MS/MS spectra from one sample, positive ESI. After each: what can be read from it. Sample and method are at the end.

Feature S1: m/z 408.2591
101.0592 63 C5H9O2+
99.0438 90 C5H7O2+
97.0647 100 C6H9O+
94.0283 59
89.0596 61 C4H9O2+
88.1237 60
Assignment: The ion is best explained as C19H38NO8+. Retention time: 5.8 min. Energy setting: 30.

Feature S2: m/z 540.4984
540.4986 100 C33H66NO4+ (precursor)
441.4131 2
440.4098 29 C27H54NO3+ loss of C6H12O
400.3777 7 C24H50NO3+ loss of C9H16O
380.3876 2 C25H50NO+ loss of C8H16O3
340.3566 4 C22H46NO+
184.1695 4 C11H22NO+
133.0855 2
102.0910 7 C5H12NO+
89.0597 2
62.0599 9 C2H8NO+
60.0555 5
Assignment: Ion formula probably C33H66NO4+. Estimated probability 0.77. Retention time: 5.3 min. Energy setting: 30.

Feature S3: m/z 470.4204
470.4185 100 C28H56NO4+ (precursor)
154.0137 27
144.1705 29
88.1120 71 C5H14N+
85.0284 78 C4H5O2+
Assignment: The ion is C28H56NO4+. Likely class: Fatty Acyls. Estimated probability 0.90. Retention time: 5.3 min. Energy setting: 30.

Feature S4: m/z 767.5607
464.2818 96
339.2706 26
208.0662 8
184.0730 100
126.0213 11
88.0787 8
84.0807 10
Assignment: No confident match or formula. Retention time: 6.0 min. Energy setting: 30.

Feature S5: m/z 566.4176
566.4215 30 C29H61NO7P+ (precursor)
548.4266 13
261.8853 11
184.0728 100 C5H15NO4P+
152.1724 12
123.1170 18 C9H15+
104.1069 57 C5H14NO+
Assignment: Fragments are those of a lysophosphatidylcholine. Mass fits LPC 21:0, C29H60NO7P, as [M+H]+. Retention time: 5.6 min. Energy setting: 30.

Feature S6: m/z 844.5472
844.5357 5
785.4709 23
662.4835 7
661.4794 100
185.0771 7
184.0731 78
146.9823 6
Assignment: Not annotated. Retention time: 6.2 min. Energy setting: 30.

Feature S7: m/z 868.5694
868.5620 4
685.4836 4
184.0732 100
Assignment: No annotation. Retention time: 5.3 min. Energy setting: 30.

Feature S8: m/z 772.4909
631.4919 10
293.2121 8
184.0731 100 C5H15NO4P+
Assignment: Level 3: PC 36:9 | C44H70NO8P | [M+H]+. Sum composition; the individual chains are not resolved. Retention time: 5.3 min. Energy setting: 30.

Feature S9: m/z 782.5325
184.0732 100 C5H15NO4P+
Assignment: Ion formula probably C43H77NO9P+. Retention time: 6.0 min. Energy setting: 30.

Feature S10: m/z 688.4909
184.0732 100 C5H15NO4P+
Assignment: The ion is C37H71NO8P+. Likely class: Glycerophospholipids. Estimated probability 1.00. Retention time: 6.5 min. Energy setting: 30.

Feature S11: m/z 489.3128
433.2469 20
377.1873 100 C21H30O4P+ loss of C8H16
321.1245 28 C17H22O4P+ loss of C12H24
265.0619 8 C13H14O4P+
59.0602 7
Assignment: Ion C29H46O4P+, likely [M+H]+ of C29H45O4P; structure open. Likely class: Organic phosphoric acids and derivatives. Estimated probability 0.93. Retention time: 6.0 min. Energy setting: 30.
Possible structures for C29H45O4P [M+H]+ (probability): bis(2,4-ditert-butylphenyl) methyl phosphate, COP(=O)(Oc1ccc(C(C)(C)C)cc1C(C)(C)C)Oc1ccc(C(C)(C)C)cc1C(C)(C)C: 0.30; Cc1cc(C(C)(C)C)c(OP(=O)(O)Oc2ccc(C(C)(C)C)cc2C(C)(C)C)c(C(C)(C)C)c1 (in silico): 0.08; not listed: 0.62

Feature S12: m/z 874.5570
828.5130 37 C45H76NNaO9P+ loss of C2H6O
815.4865 14
769.4421 60
692.4912 6
691.4897 48
673.4773 22
646.4525 7
645.4502 100 C38H64NO5P+•
184.0729 72
146.9817 23 C2H5NaO4P+
Assignment: The ion is C47H82NNaO10P+. This ion alone may not settle the call. Estimated probability 0.97. Retention time: 6.3 min. Energy setting: 30.

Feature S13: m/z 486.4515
375.2081 8
345.3185 6
344.3157 100 C20H42NO3+ loss of C9H18O
283.2633 19 C18H35O2+
106.0862 7 C4H12NO2+
88.0755 41 C4H10NO+
Assignment: Ion formula probably C29H60NO4+. Estimated probability 0.51. Retention time: 6.5 min. Energy setting: 30.

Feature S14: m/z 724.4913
184.0732 100 C5H15NO4P+
Assignment: Fragments are those of a phosphatidylcholine. Mass fits PC 32:5, C40H70NO8P, as [M+H]+. Retention time: 5.9 min. Energy setting: 30.

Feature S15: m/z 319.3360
137.1311 25
117.1575 25
113.0602 38
111.1165 23 C8H15+
109.1012 60 C8H13+
99.0433 30
98.1135 21
98.1050 23
97.1012 32 C7H13+
95.0854 100 C7H11+
81.0698 75 C6H9+
69.0698 24 C5H9+
Assignment: The ion is C23H43+. Estimated probability 0.99. Retention time: 6.3 min. Energy setting: 30.

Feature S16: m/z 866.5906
683.4711 9
185.0773 4
184.0731 100 C5H15NO4P+
Assignment: The ion is C48H85NO10P+. Estimated probability 0.96. Retention time: 5.9 min. Energy setting: 30.

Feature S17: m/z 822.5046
639.4295 10
184.0732 100
146.9818 5 C2H5NaO4P+
86.0963 5 C5H12N+
Assignment: The ion is C46H74NNaO8P+. Likely class: Glycerophospholipids. Estimated probability 0.98. Retention time: 6.3 min. Energy setting: 30.

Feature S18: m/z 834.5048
775.4352 13
652.4433 4
651.4371 62
184.0733 100
184.0524 5
146.9816 28 C2H5NaO4P+
Assignment: The ion is C47H74NNaO8P+. Likely class: Glycerophospholipids. Estimated probability 0.93. Retention time: 6.0 min. Energy setting: 30.

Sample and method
Sample origin: Caenorhabditis elegans
Mass spectrometer: Thermo Orbitrap ID-X Tribrid
Study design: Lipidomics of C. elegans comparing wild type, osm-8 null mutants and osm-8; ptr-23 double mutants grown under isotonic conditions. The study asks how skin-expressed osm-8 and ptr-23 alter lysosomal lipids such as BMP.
Material: whole worms (day 1 adults)
Medium: NGM plates with OP50, 51 mM NaCl
Genotype: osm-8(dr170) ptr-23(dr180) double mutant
Method: positive mode lipidomics, C18
Time: day 1 adult
Data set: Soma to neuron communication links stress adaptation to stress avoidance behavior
